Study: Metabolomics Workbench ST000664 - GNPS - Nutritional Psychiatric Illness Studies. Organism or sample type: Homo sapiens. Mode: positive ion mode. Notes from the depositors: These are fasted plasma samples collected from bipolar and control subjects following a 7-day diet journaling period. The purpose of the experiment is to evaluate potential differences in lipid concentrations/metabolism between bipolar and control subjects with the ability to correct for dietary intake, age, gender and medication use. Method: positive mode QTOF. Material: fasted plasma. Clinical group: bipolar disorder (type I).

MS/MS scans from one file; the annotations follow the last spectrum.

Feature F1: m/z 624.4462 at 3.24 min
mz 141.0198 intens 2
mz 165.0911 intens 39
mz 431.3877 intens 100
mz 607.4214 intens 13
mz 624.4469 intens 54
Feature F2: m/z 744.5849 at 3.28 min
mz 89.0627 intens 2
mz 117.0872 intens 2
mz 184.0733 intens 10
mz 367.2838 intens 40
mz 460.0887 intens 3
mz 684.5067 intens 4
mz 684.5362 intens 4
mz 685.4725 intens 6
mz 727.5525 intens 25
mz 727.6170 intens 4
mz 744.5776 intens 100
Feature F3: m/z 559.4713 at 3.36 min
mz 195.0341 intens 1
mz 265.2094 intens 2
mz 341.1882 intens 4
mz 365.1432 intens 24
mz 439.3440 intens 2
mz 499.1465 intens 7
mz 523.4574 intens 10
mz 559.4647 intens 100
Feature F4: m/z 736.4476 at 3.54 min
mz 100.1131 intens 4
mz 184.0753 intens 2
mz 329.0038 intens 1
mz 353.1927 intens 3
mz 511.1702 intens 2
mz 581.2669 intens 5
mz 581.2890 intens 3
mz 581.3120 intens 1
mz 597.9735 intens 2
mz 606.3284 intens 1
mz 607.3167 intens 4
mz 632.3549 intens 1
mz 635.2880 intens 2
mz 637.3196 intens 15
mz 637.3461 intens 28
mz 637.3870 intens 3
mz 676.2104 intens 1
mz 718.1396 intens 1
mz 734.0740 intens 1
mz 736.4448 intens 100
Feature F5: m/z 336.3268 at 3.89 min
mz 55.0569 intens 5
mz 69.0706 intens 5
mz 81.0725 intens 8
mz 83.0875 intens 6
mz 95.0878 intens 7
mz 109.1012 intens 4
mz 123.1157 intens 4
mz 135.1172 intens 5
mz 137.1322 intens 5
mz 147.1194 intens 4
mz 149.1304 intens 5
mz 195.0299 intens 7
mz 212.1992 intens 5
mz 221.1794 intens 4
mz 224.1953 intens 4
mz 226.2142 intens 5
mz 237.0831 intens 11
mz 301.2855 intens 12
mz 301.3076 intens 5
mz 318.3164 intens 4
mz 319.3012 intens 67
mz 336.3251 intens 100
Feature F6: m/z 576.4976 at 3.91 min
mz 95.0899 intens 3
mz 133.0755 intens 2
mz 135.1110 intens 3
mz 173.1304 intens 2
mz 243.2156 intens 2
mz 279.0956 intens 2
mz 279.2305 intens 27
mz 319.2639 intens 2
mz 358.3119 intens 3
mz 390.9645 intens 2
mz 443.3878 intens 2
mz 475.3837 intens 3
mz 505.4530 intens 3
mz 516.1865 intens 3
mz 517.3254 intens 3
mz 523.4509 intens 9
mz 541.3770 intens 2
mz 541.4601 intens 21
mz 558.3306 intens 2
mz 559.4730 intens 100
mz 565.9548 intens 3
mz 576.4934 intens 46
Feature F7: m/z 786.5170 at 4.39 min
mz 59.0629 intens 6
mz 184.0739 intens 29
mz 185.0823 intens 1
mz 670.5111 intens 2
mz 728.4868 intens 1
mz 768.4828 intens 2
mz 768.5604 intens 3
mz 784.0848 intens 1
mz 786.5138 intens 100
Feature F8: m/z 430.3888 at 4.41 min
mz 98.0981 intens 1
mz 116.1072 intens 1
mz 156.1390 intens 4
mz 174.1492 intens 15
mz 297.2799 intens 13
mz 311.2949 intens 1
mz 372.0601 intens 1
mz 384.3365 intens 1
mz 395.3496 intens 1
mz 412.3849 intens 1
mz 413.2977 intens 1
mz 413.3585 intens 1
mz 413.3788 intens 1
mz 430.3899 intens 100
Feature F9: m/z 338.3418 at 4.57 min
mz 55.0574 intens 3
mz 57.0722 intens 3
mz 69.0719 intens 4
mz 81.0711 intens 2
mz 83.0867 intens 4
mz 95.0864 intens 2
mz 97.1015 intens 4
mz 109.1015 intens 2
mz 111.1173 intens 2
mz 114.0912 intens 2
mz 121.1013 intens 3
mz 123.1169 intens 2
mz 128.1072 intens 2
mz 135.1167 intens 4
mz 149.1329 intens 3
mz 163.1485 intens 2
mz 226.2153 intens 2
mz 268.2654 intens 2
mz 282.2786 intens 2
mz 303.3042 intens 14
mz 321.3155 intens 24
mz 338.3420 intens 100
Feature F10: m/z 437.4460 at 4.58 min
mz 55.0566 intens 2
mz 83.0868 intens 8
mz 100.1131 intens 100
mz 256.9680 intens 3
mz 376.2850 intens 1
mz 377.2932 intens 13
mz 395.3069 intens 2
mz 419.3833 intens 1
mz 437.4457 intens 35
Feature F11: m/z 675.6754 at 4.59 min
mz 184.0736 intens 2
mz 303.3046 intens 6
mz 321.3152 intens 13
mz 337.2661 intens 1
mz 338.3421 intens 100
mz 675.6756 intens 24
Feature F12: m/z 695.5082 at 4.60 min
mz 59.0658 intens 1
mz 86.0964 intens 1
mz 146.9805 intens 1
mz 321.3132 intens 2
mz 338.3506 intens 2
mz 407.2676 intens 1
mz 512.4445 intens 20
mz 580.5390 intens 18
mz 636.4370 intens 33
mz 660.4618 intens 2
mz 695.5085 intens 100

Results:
F1 (624.4462): Likely formula C35H58O8 ([M+NH4]+, ion C35H62NO8+).
Assigned peaks: 624.4469 C35H62NO8+ (precursor) | 607.4214 C35H59O8+ loss of NH3 | 431.3877 C29H51O2+ loss of C6H11NO6 | 165.0911 C10H13O2+
Structure candidates for C35H58O8 [M+NH4]+, most likely first: Cc1c(C)c2c(c(C)c1OC1OC(C(=O)O)C(O)C(O)C1O)CCC(C)(CCCC(C)CCCC(C)CCCC(C)C)O2 (in silico), p=23% | not listed, p=77%
F2 (744.5849): Not annotated.
F3 (559.4713): No confident match or formula.
F4 (736.4476): Unassigned.
F5 (336.3268): The ion is C22H42NO+.
Assigned peaks: 336.3251 C22H42NO+ (precursor) | 319.3012 C22H39O+ loss of NH3 | 318.3164 C22H40N+ loss of H2O | 137.1322 C10H17+ loss of C12H25NO | 135.1172 C10H15+ | 109.1012 C8H13+ | 69.0706 C5H9+
F6 (576.4976): Likely formula C36H62O4 ([M+NH4]+, ion C36H66NO4+).
Assigned peaks: 576.4934 C36H66NO4+ (precursor) | 559.4730 C36H63O4+ loss of NH3 | 541.4601 C36H61O3+ loss of H2O + NH3 | 523.4509 C36H59O2+ loss of 2 H2O + NH3 | 279.2305 C18H31O2+
F7 (786.5170): Unassigned.
F8 (430.3888): Likely formula C25H51NO4 ([M+H]+, ion C25H52NO4+). (p = 0.97).
Assigned peaks: 430.3899 C25H52NO4+ (precursor) | 395.3496 C25H47O3+ loss of H2O + NH3 | 311.2949 C20H39O2+ loss of C5H13NO2 | 297.2799 C19H37O2+ loss of C6H15NO2 | 174.1492 C9H20NO2+ | 156.1390 C9H18NO+ | 116.1072 C6H14NO+
Structure candidates for C25H51NO4 [M+H]+, most likely first: CCCCCCCCCCCCCCCC(=O)OC(C)CN(CC(C)O)CC(C)O (in silico), p=17% | not listed, p=83%
F9 (338.3418): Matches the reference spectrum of FA 22:1 amide: C22H43NO, ion [M+H]+.
Assigned peaks: 338.3420 C22H44NO+ (precursor) | 321.3155 C22H41O+ loss of NH3 | 303.3042 C22H39+ loss of H2O + NH3 | 226.2153 C14H28NO+ loss of C8H16 | 163.1485 C12H19+ loss of C10H25NO | 149.1329 C11H17+ loss of C11H27NO | 135.1167 C10H15+ | 128.1072 C7H14NO+ | 123.1169 C9H15+ | 121.1013 C9H13+ | 114.0912 C6H12NO+ | 111.1173 C8H15+ | 109.1015 C8H13+ | 97.1015 C7H13+ | 95.0864 C7H11+ | 83.0867 C6H11+ | 81.0711 C6H9+
F10 (437.4460): Likely formula C28H56N2O ([M+H]+, ion C28H57N2O+). (p = 0.95).
Assigned peaks: 437.4457 C28H57N2O+ (precursor) | 100.1131 C6H14N+ | 83.0868 C6H11+
F11 (675.6754): The ion is C44H87N2O2+. (p = 0.98).
Assigned peaks: 675.6756 C44H87N2O2+ (precursor) | 338.3421 C22H44NO+ | 321.3152 C22H41O+ | 303.3046 C22H39+
F12 (695.5082): [M+Na]+ of SM 32:2;O2, C37H73N2O6P.
Assigned peaks: 695.5085 C37H73N2NaO6P+ (precursor) | 636.4370 C34H64NNaO6P+ loss of C3H9N
